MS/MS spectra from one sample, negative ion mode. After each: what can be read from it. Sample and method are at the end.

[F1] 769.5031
dominant, >60%: 279.2327 [C18H31O2-]. major, 25-60%: 769.5027 [C42H74O10P- precursor]. minor, 5-25%: 277.2170 [C18H29O2-]	281.2484 [C18H33O2-]. trace, <5%: 152.9941.
Assignment: Ion C42H74O10P-, likely [M-H]- of C42H75O10P; structure open. Likely class: Glycerophospholipids. (p = 0.99). Retention time: 6.7 min. Collision energy 25.

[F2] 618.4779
dominant, >60%: 618.4772 [C34H68NO6S- precursor]. trace, <5%: 350.2366 [C17H36NO4S-]	392.2480 [C19H38NO5S-].
Assignment: Ion C34H68NO6S-, likely [M-H]- of C34H69NO6S; structure open. Likely class: Fatty Acyls. (p = 0.99). Retention time: 6.7 min. Collision energy 25.
Structure candidates for C34H69NO6S [M-H]-, most likely first: Sulfobacin A, CC(C)CCCCCCCCCCCC(O)CC(=O)NC(CS(=O)(=O)O)C(O)CCCCCCCCCCCC(C)C: 0.39; other: 0.61

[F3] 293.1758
dominant, >60%: 221.1541 [C14H21O2- loss of C3H4O2]	236.1049 [C13H16O4-•]. major, 25-60%: 293.1768 [C17H25O4- precursor]. minor, 5-25%: 193.1585	220.1458 [C14H20O2-•]	249.1860 [C16H25O2- loss of CO2]. trace, <5%: 236.0771.
Assignment: The ion is C17H25O4-. (p = 1.00). Retention time: 6.7 min. Collision energy 25.

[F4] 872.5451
dominant, >60%: 277.2169 [C18H29O2-]	327.2328 [C22H31O2-]	812.5240 [C47H75NO8P- loss of C2H4O2]. major, 25-60%: 283.2426 [C21H31-]. minor, 5-25%: 168.0419	502.2942 [C25H45NO7P-]. trace, <5%: 78.9584	224.0698	229.1948	279.2331	301.2101	331.2668	484.2799	804.5305.
Assignment: Head-group and chain ions give phosphatidylcholine: PC 18:3_22:6, C48H78NO8P, [M+HCOO]-. Retention time: 6.7 min. Collision energy 25.

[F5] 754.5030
dominant, >60%: 255.2327 [C16H31O2-]	319.2274 [C20H31O3-]	754.5022 [C41H73NO9P- precursor]. major, 25-60%: 618.4784 [C38H67O4P-•]. minor, 5-25%: 80.0854	197.2091	215.1439 [C15H19O-]	257.2286	259.1370 [C19H17N-•]	301.2184	452.2764.
Assignment: Ion C41H73NO9P-, likely [M-H]- of C41H74NO9P; structure open. Likely class: Glycerophospholipids. (p = 0.99). Retention time: 6.7 min. Collision energy 25.

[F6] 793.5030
dominant, >60%: 255.2325 [C16H31O2-]	793.5031 [C44H74O10P- precursor]. major, 25-60%: 279.2326 [C18H31O2-]	303.2336 [C20H31O2-]	327.2326 [C22H31O2-]. minor, 5-25%: 152.9957 [C3H6O5P-]	255.2625	281.2487 [C18H33O2-]	283.2438 [C21H31-]	301.2327. trace, <5%: 229.1942	357.6920	616.3007.
Assignment: Lipid: PG 38:6 (C44H75O10P, [M-H]-). Retention time: 6.7 min. Collision energy 25.

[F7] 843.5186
dominant, >60%: 303.2324 [C20H31O2-]	843.5181 [C48H76O10P- precursor]. major, 25-60%: 305.2477 [C20H33O2-]	329.2479 [C22H33O2-]	783.5405. minor, 5-25%: 88.0308	255.2328 [C16H31O2-]	285.2584 [C21H33-]	301.2169 [C20H29O2-]	316.9261	318.9805	319.2282 [C20H31O3-]	323.3249	327.2332 [C22H31O2-].
Assignment: Ion C48H76O10P-, likely [M-H]- of C48H77O10P; structure open. Likely class: Glycerophospholipids. (p = 0.96). Retention time: 6.7 min. Collision energy 25.

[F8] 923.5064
dominant, >60%: 152.9952 [C3H6O5P-]	433.2360 [C21H38O7P-]. major, 25-60%: 923.5069 [C45H81O15P2- precursor]. minor, 5-25%: 78.9579	110.9276	171.0063 [C3H8O6P-]	173.8781	177.0655	279.2324 [C18H31O2-]	299.2987	301.2101	301.2464	855.4993. trace, <5%: 82.0789	246.2151	648.6929.
Assignment: DLCL 36:4, CCCCCC=CC=CCCCCCCCCC(=O)OCC(O)COP(=O)(O)OCC(O)COP(=O)(O)OCC(O)COC(=O)CCCCCCCCC=CC=CCCCCC or a close isomer (C45H82O15P2, [M-H]-). Likely class: Glycerophospholipids. (p = 0.95). Retention time: 6.7 min. Collision energy 25.
Structure candidates for C45H82O15P2 [M-H]-, most likely first: DLCL 36:4, CCCCCC=CC=CCCCCCCCCC(=O)OCC(O)COP(=O)(O)OCC(O)COP(=O)(O)OCC(O)COC(=O)CCCCCCCCC=CC=CCCCCC: 0.40; other: 0.60

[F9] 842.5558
dominant, >60%: 782.5341 [C43H77NO9P- loss of C2H4O2]. major, 25-60%: 295.2281 [C18H31O3-]	319.2271 [C20H31O3-]. minor, 5-25%: 167.1056	168.0419	255.2338	279.2318 [C18H31O2-]	301.2157	303.2338	480.3074	504.3133. trace, <5%: 97.9126	407.7508	837.2180.
Assignment: Lipid PC 36:4;O (C44H80NO9P, [M+HCOO]-); chains and positions are not fixed. (p = 0.92). Retention time: 6.8 min. Collision energy 25.

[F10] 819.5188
dominant, >60%: 279.2326 [C18H31O2-]	281.2483 [C18H33O2-]	819.5178 [C46H76O10P- precursor]. major, 25-60%: 327.2325 [C22H31O2-]	329.2483 [C22H33O2-]. minor, 5-25%: 152.9951 [C3H6O5P-]	283.2428 [C21H31-]	285.2587 [C21H33-]. trace, <5%: 91.0566	229.1958	303.2323	305.2476.
Assignment: [M-H]- of PG 40:7, C46H77O10P (rule-based lipid annotation). Retention time: 6.8 min. Collision energy 25.

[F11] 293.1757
dominant, >60%: 221.1541 [C14H21O2- loss of C3H4O2]	236.1049 [C13H16O4-•]. major, 25-60%: 293.1764 [C17H25O4- precursor]. minor, 5-25%: 193.1585	220.1467 [C14H20O2-•]	249.1856 [C16H25O2- loss of CO2]. trace, <5%: 236.0774	236.1323.
Assignment: The ion is C17H25O4-. (p = 1.00). Retention time: 6.8 min. Collision energy 25.

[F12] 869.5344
dominant, >60%: 331.2643 [C22H35O2-]. major, 25-60%: 283.2426 [C21H31-]	327.2322 [C22H31O2-]	869.5324 [C50H78O10P- precursor]. minor, 5-25%: 152.9949 [C3H6O5P-]	301.2311	329.2469	809.5494. trace, <5%: 206.1982	499.4527 [C34H59O2-]	581.5201	688.4844.
Assignment: [M-H]- of PG 44:10, C50H79O10P (rule-based lipid annotation). Retention time: 6.8 min. Collision energy 25.

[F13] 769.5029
dominant, >60%: 279.2328 [C18H31O2-]. major, 25-60%: 769.5016 [C42H74O10P- precursor]. minor, 5-25%: 277.2177 [C18H29O2-]	281.2485 [C18H33O2-]. trace, <5%: 110.9319	152.9947	158.9746	301.2362	303.2330	415.2300	709.5229.
Assignment: Head-group and chain ions give phosphatidylglycerol (or its isomer BMP): PG 18:2_18:2, C42H75O10P, [M-H]-. Retention time: 6.8 min. Collision energy 25.

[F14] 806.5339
dominant, >60%: 343.2272 [C22H31O3-]	806.5330 [C45H77NO9P- precursor]. major, 25-60%: 255.2340	283.2642 [C18H35O2-]. minor, 5-25%: 110.9376	281.2268 [C21H29-]	298.0309	301.2325	325.2197	327.2339	480.3107 [C30H42NO4-]	599.2404.
Assignment: Ion C45H77NO9P-, likely [M-H]- of C45H78NO9P; structure open. (p = 0.95). Retention time: 6.8 min. Collision energy 25.

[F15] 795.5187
dominant, >60%: 279.2327 [C18H31O2-]	305.2483 [C20H33O2-]	795.5185 [C44H76O10P- precursor]. minor, 5-25%: 253.2163 [C16H29O2-]	255.2316	281.2491 [C18H33O2-]	303.2328 [C20H31O2-]	331.2654. trace, <5%: 115.9196	152.9947 [C3H6O5P-]	229.0435	453.5464	631.0733	658.2603	722.2020.
Assignment: Level 3: PG 18:2_20:3 | C44H77O10P | [M-H]-. Retention time: 6.8 min. Collision energy 25.

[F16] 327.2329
dominant, >60%: 283.2429 [C21H31- loss of CO2]	327.2314 [C22H31O2- precursor]. major, 25-60%: 301.2234. minor, 5-25%: 75.0076	116.8704	229.1964 [C17H25- loss of C5H6O2]	281.2461.
Assignment: The ion is C22H31O2-. Likely class: Fatty Acyls. Possibly formed in the source. (p = 0.99). Retention time: 6.8 min. Collision energy 25.

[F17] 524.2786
dominant, >60%: 327.2324 [C22H31O2- loss of C5H12NO5P]. major, 25-60%: 283.2427 [C21H31-]	524.2799 [C27H43NO7P- precursor]. minor, 5-25%: 152.9942	188.9944	214.0481 [C5H13NO6P-]	228.2739	229.0613	301.2236	307.3766	345.7089	393.7692	426.1200.
Assignment: lysophosphatidylethanolamine; LPE 22:6; C27H44NO7P; [M-H]-. Retention time: 6.9 min. Collision energy 25.

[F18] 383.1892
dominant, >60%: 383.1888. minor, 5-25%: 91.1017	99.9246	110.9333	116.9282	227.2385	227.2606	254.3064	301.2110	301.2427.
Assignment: No confident match or formula. Retention time: 6.9 min. Collision energy 25.

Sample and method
Acquired on: Thermo Q Exactive Plus Orbitrap
Run type: pooled QC
Method: negative mode, reversed phase C18
Sample: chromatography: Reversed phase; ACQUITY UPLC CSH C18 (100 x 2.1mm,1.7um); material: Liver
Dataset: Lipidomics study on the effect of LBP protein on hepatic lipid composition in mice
